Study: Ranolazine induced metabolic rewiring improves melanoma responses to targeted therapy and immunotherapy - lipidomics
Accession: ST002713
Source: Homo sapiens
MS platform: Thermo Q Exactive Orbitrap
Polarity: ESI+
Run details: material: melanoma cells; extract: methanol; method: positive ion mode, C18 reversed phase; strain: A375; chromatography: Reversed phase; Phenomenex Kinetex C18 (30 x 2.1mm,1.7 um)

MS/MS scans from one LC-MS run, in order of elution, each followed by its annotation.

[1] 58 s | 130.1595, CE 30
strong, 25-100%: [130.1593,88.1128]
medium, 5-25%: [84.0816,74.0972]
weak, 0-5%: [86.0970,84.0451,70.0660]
Ion formula C8H20N+; adduct and structure open. Class: Organonitrogen compounds.
Assigned peaks: 130.1593 precursor; 88.1128 C5H14N+; 86.0970 C5H12N+; 74.0972 C4H12N+

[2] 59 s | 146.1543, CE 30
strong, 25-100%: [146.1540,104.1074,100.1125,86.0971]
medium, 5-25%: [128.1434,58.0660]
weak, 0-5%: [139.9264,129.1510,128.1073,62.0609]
Ion C8H20NO+, likely [M+H]+ of C8H19NO; structure open. Class: Organonitrogen compounds.
Assigned peaks: 146.1540 precursor; 128.1434 C8H18N+; 104.1074 C5H14NO+; 100.1125 C6H14N+; 86.0971 C5H12N+; 62.0609 C2H8NO+; 58.0660 C3H8N+
Possible structures for C8H19NO [M+H]+ (probability): N-ethyl-N-propylpropan-1-amine oxide, CCC[N+]([O-])(CC)CCC, p=0.31; CCCC[N+](C)([O-])CCC (in silico), p=0.06; not listed, p=0.63

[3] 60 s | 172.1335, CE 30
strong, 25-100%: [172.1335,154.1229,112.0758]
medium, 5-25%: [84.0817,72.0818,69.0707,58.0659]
Ion formula C9H18NO2+; adduct and structure open.
Assigned peaks: 172.1335 precursor; 154.1229 C9H16NO+; 112.0758 C6H10NO+; 84.0817 C5H10N+; 72.0818 C4H10N+; 69.0707 C5H9+; 58.0659 C3H8N+

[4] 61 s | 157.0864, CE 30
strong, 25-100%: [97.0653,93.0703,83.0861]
Ion formula C8H13O3+; adduct and structure open.
Assigned peaks: 97.0653 C6H9O+; 93.0703 C7H9+; 83.0861 C6H11+

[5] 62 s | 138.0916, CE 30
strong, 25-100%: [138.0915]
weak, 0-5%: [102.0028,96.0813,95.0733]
Ion formula C8H12NO+; adduct and structure open.
Assigned peaks: 138.0915 precursor; 96.0813 C6H10N+
Possible structures for C8H11NO [M+H]+ (probability): 2-Acetyl-1-ethylpyrrole, CCn1cccc1C(C)=O, p=0.33; not listed, p=0.67

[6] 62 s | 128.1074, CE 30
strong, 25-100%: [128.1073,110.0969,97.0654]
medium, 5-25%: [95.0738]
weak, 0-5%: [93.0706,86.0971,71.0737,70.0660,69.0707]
Ion formula C7H14NO+; adduct and structure open.
Assigned peaks: 128.1073 precursor; 110.0969 C7H12N+; 97.0654 C6H9O+; 93.0706 C7H9+; 86.0971 C5H12N+; 70.0660 C4H8N+; 69.0707 C5H9+

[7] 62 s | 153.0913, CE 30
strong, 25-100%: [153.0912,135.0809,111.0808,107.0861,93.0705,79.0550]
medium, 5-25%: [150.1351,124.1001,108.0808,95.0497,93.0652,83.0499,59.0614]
Ion formula C9H13O2+; adduct and structure open.
Assigned peaks: 153.0912 precursor; 135.0809 C9H11O+; 111.0808 C7H11O+; 107.0861 C8H11+; 95.0497 C6H7O+; 93.0705 C7H9+; 83.0499 C5H7O+; 79.0550 C6H7+

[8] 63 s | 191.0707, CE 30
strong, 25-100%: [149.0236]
Ion formula C11H11O3+; adduct and structure open.
Assigned peaks: 149.0236 C8H5O3+

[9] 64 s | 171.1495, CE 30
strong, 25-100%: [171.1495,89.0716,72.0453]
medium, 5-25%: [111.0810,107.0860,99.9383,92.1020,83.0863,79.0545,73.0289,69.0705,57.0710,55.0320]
Ion C9H19N2O+, likely [M+H]+ of C9H18N2O; structure open.
Assigned peaks: 171.1495 precursor; 111.0810 C7H11O+; 107.0860 C8H11+; 89.0716 C3H9N2O+; 83.0863 C6H11+; 79.0545 C6H7+; 72.0453 C3H6NO+; 69.0705 C5H9+; 57.0710 C4H9+
Possible structures for C9H18N2O [M+H]+ (probability): 3-Cyclohexyl-1,1-dimethylurea, CN(C)C(=O)NC1CCCCC1, p=0.35; not listed, p=0.65

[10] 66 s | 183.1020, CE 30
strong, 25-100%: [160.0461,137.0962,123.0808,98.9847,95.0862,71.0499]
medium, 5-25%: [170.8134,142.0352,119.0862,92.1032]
Ion formula C10H15O3+; adduct and structure open.
Assigned peaks: 137.0962 C9H13O+; 123.0808 C8H11O+; 119.0862 C9H11+; 95.0862 C7H11+; 71.0499 C4H7O+

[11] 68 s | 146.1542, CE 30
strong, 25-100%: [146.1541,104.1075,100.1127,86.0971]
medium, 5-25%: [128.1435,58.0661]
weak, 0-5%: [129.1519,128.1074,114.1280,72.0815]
Ion C8H20NO+, likely [M+H]+ of C8H19NO; structure open. Class: Organonitrogen compounds.
Assigned peaks: 146.1541 precursor; 128.1435 C8H18N+; 114.1280 C7H16N+; 104.1075 C5H14NO+; 100.1127 C6H14N+; 86.0971 C5H12N+; 72.0815 C4H10N+; 58.0661 C3H8N+
Possible structures for C8H19NO [M+H]+ (probability): N-ethyl-N-propylpropan-1-amine oxide, CCC[N+]([O-])(CC)CCC, p=0.31; CCCC[N+](C)([O-])CCC (in silico), p=0.06; not listed, p=0.63

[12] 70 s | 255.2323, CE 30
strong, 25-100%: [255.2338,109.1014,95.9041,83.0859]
Ion formula C16H31O2+; adduct and structure open.
Assigned peaks: 255.2338 precursor; 109.1014 C8H13+; 83.0859 C6H11+
Possible structures for C16H30O2 [M+H]+ (probability): 11Z-Tetradecenyl acetate, CCC=CCCCCCCCCCCOC(C)=O, p=0.35; 12E-Tetradecenyl acetate, CC=CCCCCCCCCCCCOC(C)=O, p=0.09; 5-hexadecanolide, CCCCCCCCCCCC1CCCC(=O)O1, p=0.07; not listed, p=0.49

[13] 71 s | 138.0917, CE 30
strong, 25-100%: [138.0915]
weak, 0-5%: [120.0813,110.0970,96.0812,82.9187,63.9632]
Ion formula C8H12NO+; adduct and structure open.
Assigned peaks: 138.0915 precursor; 120.0813 C8H10N+; 110.0970 C7H12N+; 96.0812 C6H10N+
Possible structures for C8H11NO [M+H]+ (probability): 1,2,3,4,5,6-hexahydro-7H-cyclopenta[b]pyridin-7-one, O=C1CCC2=C1NCCC2, p=0.27; 1,2,3,3a,4,5-hexahydroindol-6-one, O=C1C=C2NCCC2CC1, p=0.06; 1-azabicyclo[5.2.0]non-3-en-9-one, O=C1CC2CCC=CCN12, p=0.04; not listed, p=0.63

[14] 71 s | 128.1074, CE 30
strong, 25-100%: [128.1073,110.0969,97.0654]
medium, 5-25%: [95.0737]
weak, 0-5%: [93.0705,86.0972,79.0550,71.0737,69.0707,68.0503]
Ion C7H14NO+, likely [M+H]+ of C7H13NO; structure open.
Assigned peaks: 128.1073 precursor; 110.0969 C7H12N+; 97.0654 C6H9O+; 93.0705 C7H9+; 86.0972 C5H12N+; 79.0550 C6H7+; 69.0707 C5H9+; 68.0503 C4H6N+
Possible structures for C7H13NO [M+H]+ (probability): 5-methyliminohexan-2-one, CN=C(C)CCC(C)=O, p=0.21; not listed, p=0.79

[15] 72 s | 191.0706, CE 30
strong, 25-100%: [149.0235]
Ion formula C11H11O3+; adduct and structure open.
Assigned peaks: 149.0235 C8H5O3+
Possible structures for C11H12O4 [M+H-H2O]+ (probability): 2-propoxycarbonylbenzoic acid, CCCOC(=O)c1ccccc1C(=O)O, p=0.19; not listed, p=0.81

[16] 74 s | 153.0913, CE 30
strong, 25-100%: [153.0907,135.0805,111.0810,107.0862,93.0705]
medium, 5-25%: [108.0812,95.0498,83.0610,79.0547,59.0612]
Ion formula C9H13O2+; adduct and structure open.
Assigned peaks: 153.0907 precursor; 135.0805 C9H11O+; 111.0810 C7H11O+; 107.0862 C8H11+; 95.0498 C6H7O+; 93.0705 C7H9+; 79.0547 C6H7+

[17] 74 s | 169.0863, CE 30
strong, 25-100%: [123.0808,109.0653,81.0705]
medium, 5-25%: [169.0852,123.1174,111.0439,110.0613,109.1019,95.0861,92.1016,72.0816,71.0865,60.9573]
Ion C9H13O3+, likely [M+H]+ of C9H12O3; structure open.
Assigned peaks: 169.0852 precursor; 123.0808 C8H11O+; 111.0439 C6H7O2+; 109.0653 C7H9O+; 95.0861 C7H11+; 81.0705 C6H9+; 71.0865 C5H11+
Possible structures for C9H12O3 [M+H]+ (probability): 3-methyl-2-(3-oxobutyl)-2H-furan-5-one, CC(=O)CCC1OC(=O)C=C1C, p=0.40; 3,5-dimethyl-5-(2-oxopropyl)furan-2-one, CC(=O)CC1(C)C=C(C)C(=O)O1, p=0.10; CC(=O)CCC1=C(C)COC1=O (in silico), p=0.05; not listed, p=0.45

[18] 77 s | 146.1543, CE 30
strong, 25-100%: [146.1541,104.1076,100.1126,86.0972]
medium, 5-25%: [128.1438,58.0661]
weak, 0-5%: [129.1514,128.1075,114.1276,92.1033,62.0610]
Ion C8H20NO+, likely [M+H]+ of C8H19NO; structure open. Class: Organonitrogen compounds.
Assigned peaks: 146.1541 precursor; 128.1438 C8H18N+; 114.1276 C7H16N+; 104.1076 C5H14NO+; 100.1126 C6H14N+; 86.0972 C5H12N+; 62.0610 C2H8NO+; 58.0661 C3H8N+
Possible structures for C8H19NO [M+H]+ (probability): N-ethyl-N-propylpropan-1-amine oxide, CCC[N+]([O-])(CC)CCC, p=0.31; CCCC[N+](C)([O-])CCC (in silico), p=0.06; not listed, p=0.63

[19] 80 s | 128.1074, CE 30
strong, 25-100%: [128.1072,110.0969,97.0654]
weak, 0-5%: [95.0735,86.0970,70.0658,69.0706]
Ion C7H14NO+, likely [M+H]+ of C7H13NO; structure open.
Assigned peaks: 128.1072 precursor; 110.0969 C7H12N+; 97.0654 C6H9O+; 86.0970 C5H12N+; 70.0658 C4H8N+; 69.0706 C5H9+
Possible structures for C7H13NO [M+H]+ (probability): 5-methyliminohexan-2-one, CN=C(C)CCC(C)=O, p=0.21; not listed, p=0.79

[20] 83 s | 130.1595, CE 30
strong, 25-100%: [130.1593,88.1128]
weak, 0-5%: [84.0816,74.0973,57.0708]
Ion formula C8H20N+; adduct and structure open. Class: Organonitrogen compounds.
Assigned peaks: 130.1593 precursor; 88.1128 C5H14N+; 74.0973 C4H12N+; 57.0708 C4H9+

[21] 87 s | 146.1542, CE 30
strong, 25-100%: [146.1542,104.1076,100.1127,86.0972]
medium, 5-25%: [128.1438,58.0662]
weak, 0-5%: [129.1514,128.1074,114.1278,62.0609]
Ion formula C8H20NO+; adduct and structure open. Class: Organonitrogen compounds.
Assigned peaks: 146.1542 precursor; 128.1438 C8H18N+; 114.1278 C7H16N+; 104.1076 C5H14NO+; 100.1127 C6H14N+; 86.0972 C5H12N+; 62.0609 C2H8NO+; 58.0662 C3H8N+

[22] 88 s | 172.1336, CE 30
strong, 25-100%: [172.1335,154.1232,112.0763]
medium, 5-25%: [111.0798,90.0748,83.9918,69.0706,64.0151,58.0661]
Ion C9H18NO2+, likely [M+H]+ of C9H17NO2; structure open.
Assigned peaks: 172.1335 precursor; 154.1232 C9H16NO+; 112.0763 C6H10NO+; 69.0706 C5H9+; 58.0661 C3H8N+

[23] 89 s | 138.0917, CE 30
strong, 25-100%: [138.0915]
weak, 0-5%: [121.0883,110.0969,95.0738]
Ion formula C8H12NO+; adduct and structure open.
Assigned peaks: 138.0915 precursor; 121.0883 C8H11N+•; 110.0969 C7H12N+

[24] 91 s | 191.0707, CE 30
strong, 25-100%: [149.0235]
Ion formula probably C11H11O3+.
Assigned peaks: 149.0235 C8H5O3+

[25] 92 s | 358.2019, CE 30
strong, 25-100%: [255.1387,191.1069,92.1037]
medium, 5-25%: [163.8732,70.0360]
Ion formula C21H28NO4+; adduct and structure open.
Assigned peaks: 255.1387 C17H19O2+; 191.1069 C12H15O2+

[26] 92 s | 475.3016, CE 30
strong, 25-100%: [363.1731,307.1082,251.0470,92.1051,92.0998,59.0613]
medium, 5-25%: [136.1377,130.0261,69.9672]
Unassigned.

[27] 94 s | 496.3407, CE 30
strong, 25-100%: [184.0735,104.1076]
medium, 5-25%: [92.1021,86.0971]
[M+H]+ of LPC 16:0, C24H50NO7P (rule-based lipid annotation).
Assigned peaks: 184.0735 C5H15NO4P+; 104.1076 C5H14NO+; 86.0971 C5H12N+

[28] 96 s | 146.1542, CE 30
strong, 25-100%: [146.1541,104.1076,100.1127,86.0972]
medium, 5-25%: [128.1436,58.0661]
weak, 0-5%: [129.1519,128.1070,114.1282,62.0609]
Ion C8H20NO+, likely [M+H]+ of C8H19NO; structure open. Class: Organonitrogen compounds.
Assigned peaks: 146.1541 precursor; 128.1436 C8H18N+; 114.1282 C7H16N+; 104.1076 C5H14NO+; 100.1127 C6H14N+; 86.0972 C5H12N+; 62.0609 C2H8NO+; 58.0661 C3H8N+
Possible structures for C8H19NO [M+H]+ (probability): N-ethyl-N-propylpropan-1-amine oxide, CCC[N+]([O-])(CC)CCC, p=0.31; CCCC[N+](C)([O-])CCC (in silico), p=0.06; not listed, p=0.63

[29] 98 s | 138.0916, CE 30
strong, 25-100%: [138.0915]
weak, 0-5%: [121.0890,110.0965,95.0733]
Ion formula C8H12NO+; adduct and structure open.
Assigned peaks: 138.0915 precursor; 121.0890 C8H11N+•; 110.0965 C7H12N+
